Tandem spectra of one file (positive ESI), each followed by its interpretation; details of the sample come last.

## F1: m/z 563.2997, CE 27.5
- 91.0546|8 <C7H7+>
- 93.0704|8 <C7H9+>
- 105.0703|9 <C8H9+>
- 123.0442|100 <C7H7O2+>
- 137.0597|8 <C8H9O2+>
- 149.0597|11 <C9H9O2+>
- 161.0597|10 <C10H9O2+>
- 173.0598|12 <C11H9O2+>
- 177.0910|11 <C11H13O2+>
- 189.0909|26 <C12H13O2+>
- 201.0907|11 <C13H13O2+>
- 215.1067|11 <C14H15O2+>
- 227.1064|9 <C15H15O2+>
- 233.1171|13 <C14H17O3+>
- 245.1170|8 <C15H17O3+>
- 311.1269|7 <C19H19O4+>
- 367.1537|27 <C22H23O5+>
- 563.2999|99 <C34H43O7+ precursor>
What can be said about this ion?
The ion is C34H43O7+.

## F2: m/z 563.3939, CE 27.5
- 67.0550|59 <C5H7+>
- 79.0549|33 <C6H7+>
- 81.0705|100 <C6H9+>
- 91.0547|28 <C7H7+>
- 93.0703|38 <C7H9+>
- 95.0860|51 <C7H11+>
- 105.0702|38 <C8H9+>
- 107.0859|25 <C8H11+>
- 119.0857|30 <C9H11+>
- 121.1013|30 <C9H13+>
- 123.1169|29 <C9H15+>
- 147.1168|59 <C11H15+>
- 165.1275|28 <C11H17O+>
- 261.2213|33 <C18H29O+>
- 267.1591|49 <C15H23O4+>
- 285.1695|64 <C15H25O5+>
- 335.2577|56 <C21H35O3+>
- 545.3831|33 <C33H53O6+>
Best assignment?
The ion is C33H55O7+.

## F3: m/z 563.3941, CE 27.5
- 67.0550|69 <C5H7+>
- 79.0548|35 <C6H7+>
- 81.0705|100 <C6H9+>
- 91.0548|35 <C7H7+>
- 93.0703|42 <C7H9+>
- 95.0860|51 <C7H11+>
- 105.0702|34 <C8H9+>
- 107.0860|28 <C8H11+>
- 119.0857|26 <C9H11+>
- 121.1013|34 <C9H13+>
- 123.1170|26 <C9H15+>
- 147.1168|52 <C11H15+>
- 165.1277|22 <C11H17O+>
- 261.2215|34 <C18H29O+>
- 267.1591|49 <C15H23O4+>
- 285.1695|39 <C15H25O5+>
- 335.2576|64 <C21H35O3+>
- 545.3839|34 <C33H53O6+>
Best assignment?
The ion is C33H55O7+.

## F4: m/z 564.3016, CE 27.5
- 69.0343|14 <C4H5O+>
- 70.0659|15 <C4H8N+>
- 85.0290|19 <C4H5O2+>
- 87.0447|21 <C4H7O2+>
- 97.0289|10 <C5H5O2+>
- 98.0605|100 <C5H8NO+>
- 107.0860|10 <C8H11+>
- 116.0708|14 <C5H10NO2+>
- 127.0391|63 <C6H7O3+>
- 133.1013|9 <C10H13+>
- 140.0706|44 <C7H10NO2+>
- 147.0440|10 <C9H7O2+>
- 158.0815|15 <C7H12NO3+>
- 176.0917|20 <C7H14NO4+>
- 320.1339|64 <C13H22NO8+>
- 338.1446|14 <C13H24NO9+>
- 546.2915|43 <C26H44NO11+>
- 564.3029|64 <C26H46NO12+ precursor>
Identity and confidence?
The ion is C26H46NO12+.

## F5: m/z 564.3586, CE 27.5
- 87.0446|11 <C4H7O2+>
- 89.0602|100 <C4H9O2+>
- 107.0705|4
- 131.0704|4 <C6H11O3+>
- 133.0859|65 <C6H13O3+>
- 177.1121|26 <C8H17O4+>
- 221.1384|5 <C10H21O5+>
- 271.0598|8
- 295.0598|9
- 307.0600|4
- 321.0762|4
- 325.0703|5
- 349.0705|4
- 379.0807|6
- 481.1120|4
- 511.1234|7
- 529.1332|5
- 547.3322|10 <C24H51O13+>
Annotation?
C24H50O13, [M+NH4]+: dodecaethylene glycol or an isomer (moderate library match). C(COCCOCCOCCOCCOCCOCCOCCOCCO)OCCOCCOCCO. (Organic oxygen compounds / Organooxygen compounds).

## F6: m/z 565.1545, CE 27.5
- 121.0286|48 <C7H5O2+>
- 295.0600|100 <C17H11O5+>
- 307.0596|69 <C18H11O5+>
- 321.0751|43 <C19H13O5+>
- 325.0706|75 <C18H13O6+>
- 337.0703|55 <C19H13O6+>
- 349.0703|32
- 379.0812|70
- 397.0914|48 <C21H17O8+>
- 409.0913|36
- 427.1031|26 <C22H19O9+>
- 445.1131|31 <C22H21O10+>
- 457.1128|44 <C23H21O10+>
- 469.1135|45 <C24H21O10+>
- 481.1124|29 <C25H21O10+>
- 499.1246|27 <C25H23O11+>
- 511.1233|39 <C26H23O11+>
- 529.1336|44 <C26H25O12+>
What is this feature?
Isoschaftoside, O=c1cc(-c2ccc(O)cc2)oc2c(C3OC(CO)C(O)C(O)C3O)c(O)c(C3OCC(O)C(O)C3O)c(O)c12 or a close isomer (C26H28O14, [M+H]+). Likely class: Flavonoids.
Possible structures for C26H28O14 [M+H]+ (probability): Isoschaftoside, O=c1cc(-c2ccc(O)cc2)oc2c(C3OC(CO)C(O)C(O)C3O)c(O)c(C3OCC(O)C(O)C3O)c(O)c12 (18%) | Schaftoside, O=c1cc(-c2ccc(O)cc2)oc2c(C3OCC(O)C(O)C3O)c(O)c(C3OC(CO)C(O)C(O)C3O)c(O)c12 (15%) | something else (67%)

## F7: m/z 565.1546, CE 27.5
- 121.0286|30 <C7H5O2+>
- 295.0600|61 <C17H11O5+>
- 307.0599|41 <C18H11O5+>
- 321.0754|29 <C19H13O5+>
- 325.0706|51 <C18H13O6+>
- 337.0703|40 <C19H13O6+>
- 349.0699|37
- 361.0703|22
- 363.0860|26
- 379.0810|57
- 391.0810|50
- 409.0915|77
- 427.1024|100 <C22H19O9+>
- 481.1124|38 <C25H21O10+>
- 499.1233|31 <C25H23O11+>
- 511.1239|72 <C26H23O11+>
- 529.1343|44 <C26H25O12+>
- 547.1437|22 <C26H27O13+>
Identity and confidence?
[M+H]+ of Isoschaftoside (C26H28O14); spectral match. O=c1cc(-c2ccc(O)cc2)oc2c(C3OC(CO)C(O)C(O)C3O)c(O)c(C3OCC(O)C(O)C3O)c(O)c12 Ambiguous: Schaftoside (O=c1cc(-c2ccc(O)cc2)oc2c(C3OCC(O)C(O)C3O)c(O)c(C3OC(CO)C(O)C(O)C3O)c(O)c12) fits too. Compound class: Flavonoids.

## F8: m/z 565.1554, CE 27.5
- 153.0182|4
- 271.0599|100 <C15H11O5+>
Which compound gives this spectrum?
The ion is C26H29O14+.

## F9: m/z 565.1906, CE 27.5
- 59.0500|5 <C3H7O+>
- 69.0342|10 <C4H5O+>
- 85.0290|21 <C4H5O2+>
- 97.0288|7 <C5H5O2+>
- 109.0287|4 <C6H5O2+>
- 127.0390|8 <C6H7O3+>
- 271.0598|25 <C15H11O5+>
- 295.0601|12 <C17H11O5+>
- 311.0557|9 <C17H11O6+>
- 312.0623|23 <C17H12O6+•>
- 325.0695|5
- 327.0860|78 <C18H15O6+>
- 339.0857|7 <C19H15O6+>
- 367.1175|6 <C21H19O6+>
- 385.1281|56 <C21H21O7+>
- 403.1389|100 <C21H23O8+>
- 547.1868|4
- 565.1884|7 <C27H33O13+ precursor>
Best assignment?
C27H33O13+; most likely C27H32O13 as [M+H]+. No structure assigned.

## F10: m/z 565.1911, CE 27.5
- 69.0343|13 <C4H5O+>
- 81.0342|12 <C5H5O+>
- 85.0291|22 <C4H5O2+>
- 97.0288|12 <C5H5O2+>
- 105.0703|12 <C8H9+>
- 123.0442|69 <C7H7O2+>
- 127.0392|20 <C6H7O3+>
- 147.0441|13 <C9H7O2+>
- 149.0597|22 <C9H9O2+>
- 163.0753|48 <C10H11O2+>
- 167.0703|17 <C9H11O3+>
- 177.0910|62 <C11H13O2+>
- 181.0862|16 <C10H13O3+>
- 189.0910|13 <C12H13O2+>
- 205.0856|14 <C12H13O3+>
- 299.1277|100 <C18H19O4+>
- 341.1380|17 <C20H21O5+>
- 547.1819|31 <C27H31O12+>
What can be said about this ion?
The ion is C27H33O13+.

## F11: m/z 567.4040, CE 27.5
- 67.0550|44 <C5H7+>
- 81.0705|53 <C6H9+>
- 93.0704|42 <C7H9+>
- 95.0860|98 <C7H11+>
- 105.0702|45 <C8H9+>
- 107.0859|56 <C8H11+>
- 109.1014|64 <C8H13+>
- 119.0857|45 <C9H11+>
- 121.1013|40 <C9H13+>
- 127.0391|33 <C6H7O3+>
- 133.1011|40 <C10H13+>
- 145.0495|45 <C6H9O4+>
- 147.1168|32 <C11H15+>
- 149.1326|31 <C11H17+>
- 201.1636|44 <C15H21+>
- 203.1793|31 <C15H23+>
- 405.1329|37
- 423.3617|100 <C30H47O+>
Which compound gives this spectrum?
The ion is C36H55O5+. Likely class: Prenol lipids.

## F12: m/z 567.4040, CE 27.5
- 55.0550|33 <C4H7+>
- 67.0550|54 <C5H7+>
- 69.0706|36 <C5H9+>
- 79.0548|65 <C6H7+>
- 81.0705|68 <C6H9+>
- 91.0547|74 <C7H7+>
- 93.0704|63 <C7H9+>
- 95.0860|60 <C7H11+>
- 105.0702|68 <C8H9+>
- 107.0858|45 <C8H11+>
- 109.0649|38 <C7H9O+>
- 117.0701|34 <C9H9+>
- 119.0857|57 <C9H11+>
- 131.0856|40 <C10H11+>
- 133.1011|40 <C10H13+>
- 275.2007|56 <C18H27O2+>
- 549.3929|34 <C36H53O4+>
- 567.4042|100 <C36H55O5+ precursor>
Best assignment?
The ion is C36H55O5+.

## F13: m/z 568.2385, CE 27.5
- 85.0290|11 <C4H5O2+>
- 97.0288|8 <C5H5O2+>
- 105.0702|10 <C8H9+>
- 107.0494|9 <C7H7O+>
- 129.0700|15 <C10H9+>
- 159.0804|8 <C11H11O+>
- 161.0597|15 <C10H9O2+>
- 167.0703|63 <C9H11O3+>
- 175.0752|10 <C11H11O2+>
- 187.0753|28 <C12H11O2+>
- 221.0961|9 <C16H13O+>
- 249.0908|12 <C17H13O2+>
- 277.0855|8 <C18H13O3+>
- 281.1171|32 <C18H17O3+>
- 301.0706|12 <C16H13O6+>
- 309.1119|32 <C19H17O4+>
- 341.1381|100 <C20H21O5+>
- 353.1384|9
What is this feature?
C27H38NO12+; most likely C27H34O12 as [M+NH4]+. No structure assigned. Likely class: 2-arylbenzofuran flavonoids.
Possible structures for C27H34O12 [M+NH4]+ (probability): COc1cc(C2Oc3c(OC)cc(C=CCOC4OC(CO)C(O)C(O)C4O)cc3C2CO)cc(OC)c1O (in silico) (13%) | Scorzonoside, COc1cc(C2Oc3c(OC)cc(C=CCO)cc3C2CO)cc(OC)c1OC1OC(CO)C(O)C(O)C1O (7%) | something else (80%)

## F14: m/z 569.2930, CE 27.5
- 69.0344|1 <C4H5O+>
- 79.0549|1 <C6H7+>
- 81.0342|1 <C5H5O+>
- 81.0704|1 <C6H9+>
- 85.0289|1 <C4H5O2+>
- 91.0547|1 <C7H7+>
- 97.0288|1 <C5H5O2+>
- 105.0704|1 <C8H9+>
- 109.0288|1 <C6H5O2+>
- 127.0395|1 <C6H7O3+>
- 167.0707|1 <C9H11O3+>
- 203.0525|1 <C6H12NaO6+>
- 259.0782|1 <C9H16NaO7+>
- 321.1677|1 <C16H26NaO5+>
- 407.2399|2 <C21H36NaO6+>
- 481.2406|1 <C23H38NaO9+>
- 483.2198|11 <C22H36NaO10+>
- 569.2929|100 <C27H46NaO11+ precursor>
What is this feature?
C27H46NaO11+; most likely C27H46O11 as [M+Na]+. No structure assigned.

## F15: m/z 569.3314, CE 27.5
- 55.0551|31 <C4H7+>
- 67.0549|75 <C5H7+>
- 71.0499|74 <C4H7O+>
- 79.0548|39 <C6H7+>
- 81.0341|37 <C5H5O+>
- 81.0704|90 <C6H9+>
- 83.0498|36 <C5H7O+>
- 85.0289|100 <C4H5O2+>
- 91.0547|33 <C7H7+>
- 93.0704|62 <C7H9+>
- 95.0859|66 <C7H11+>
- 105.0700|39 <C8H9+>
- 109.1015|30 <C8H13+>
- 111.0446|30 <C6H7O2+>
- 119.0858|31 <C9H11+>
- 121.1015|31 <C9H13+>
- 131.0856|35 <C10H11+>
- 369.2414|36
Which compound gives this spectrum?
The ion is C30H49O10+.

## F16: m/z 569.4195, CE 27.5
- 81.0705|42 <C6H9+>
- 93.0704|34 <C7H9+>
- 95.0860|100 <C7H11+>
- 101.0237|59 <C4H5O3+>
- 105.0703|35 <C8H9+>
- 107.0859|64 <C8H11+>
- 109.1015|73 <C8H13+>
- 119.0858|45 <C9H11+>
- 121.1013|51 <C9H13+>
- 133.1013|46 <C10H13+>
- 135.1168|43 <C10H15+>
- 145.0496|74 <C6H9O4+>
- 161.1326|40 <C12H17+>
- 189.1637|45 <C14H21+>
- 207.1745|52 <C14H23O+>
- 217.1951|56 <C16H25+>
- 407.3666|38 <C30H47+>
- 425.3781|54 <C30H49O+>
Identity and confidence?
The ion is C36H57O5+. Likely class: Prenol lipids.

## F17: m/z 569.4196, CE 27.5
- 81.0706|47 <C6H9+>
- 85.0290|39 <C4H5O2+>
- 95.0860|100 <C7H11+>
- 101.0238|66 <C4H5O3+>
- 105.0702|43 <C8H9+>
- 107.0859|61 <C8H11+>
- 109.1015|78 <C8H13+>
- 119.0858|55 <C9H11+>
- 121.1014|51 <C9H13+>
- 133.1012|47 <C10H13+>
- 135.1168|49 <C10H15+>
- 145.0495|80 <C6H9O4+>
- 147.1168|41 <C11H15+>
- 161.1323|47 <C12H17+>
- 189.1637|48 <C14H21+>
- 207.1742|51 <C14H23O+>
- 217.1951|47 <C16H25+>
- 425.3773|59 <C30H49O+>
Which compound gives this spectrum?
The ion is C36H57O5+. Likely class: Prenol lipids.

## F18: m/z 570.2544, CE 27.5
- 79.0549|3
- 91.0548|7 <C7H7+>
- 97.0289|6 <C5H5O2+>
- 103.0547|4 <C8H7+>
- 105.0703|12 <C8H9+>
- 118.0416|11 <C8H6O+•>
- 119.0495|4
- 124.0395|4
- 124.0520|7
- 133.0649|17 <C9H9O+>
- 137.0596|4 <C8H9O2+>
- 147.0442|6 <C9H7O2+>
- 150.0676|7
- 151.0754|3
- 161.0598|4 <C10H9O2+>
- 165.0912|12 <C10H13O2+>
- 193.0860|100 <C11H13O3+>
Annotation?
C27H40NO12+; most likely C27H36O12 as [M+NH4]+. No structure assigned.

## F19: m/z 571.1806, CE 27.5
- 69.0342|5 <C4H5O+>
- 81.0341|4 <C5H5O+>
- 85.0290|8 <C4H5O2+>
- 95.0496|4
- 109.0288|5 <C6H5O2+>
- 123.0442|78 <C7H7O2+>
- 127.0391|8 <C6H7O3+>
- 143.0854|6 <C11H11+>
- 145.0495|3
- 147.0439|20 <C9H7O2+>
- 161.0958|3
- 163.0390|3
- 171.0803|20 <C12H11O+>
- 174.0676|4
- 189.0909|100 <C12H13O2+>
- 323.1275|45 <C20H19O4+>
- 571.1783|3 <C29H31O12+ precursor>
Which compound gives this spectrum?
C29H31O12+; most likely C29H30O12 as [M+H]+. No structure assigned. Likely class: Isoflavonoids.

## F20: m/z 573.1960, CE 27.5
- 68.9978|11 <C3HO2+>
- 69.0342|20 <C4H5O+>
- 81.0341|16 <C5H5O+>
- 81.0705|12 <C6H9+>
- 85.0290|22 <C4H5O2+>
- 109.0287|17 <C6H5O2+>
- 121.0649|15 <C8H9O+>
- 123.0441|100 <C7H7O2+>
- 127.0390|24 <C6H7O3+>
- 149.0596|75 <C9H9O2+>
- 171.0803|16 <C12H11O+>
- 174.0674|14 <C11H10O2+•>
- 189.0908|80 <C12H13O2+>
- 203.1064|36 <C13H15O2+>
- 325.1429|73 <C20H21O4+>
- 367.1536|21 <C22H23O5+>
- 555.1865|10 <C29H31O11+>
- 573.1959|54 <C29H33O12+ precursor>
Best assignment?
C29H33O12+; most likely C29H32O12 as [M+H]+. No structure assigned. Likely class: Isoflavonoids.

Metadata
Species named by the depositors: Ormosia hosiei
Instrument: Q Exactive
Project: Reference metabolome of Ormosia hosiei, several tissues, redundant spectra removed
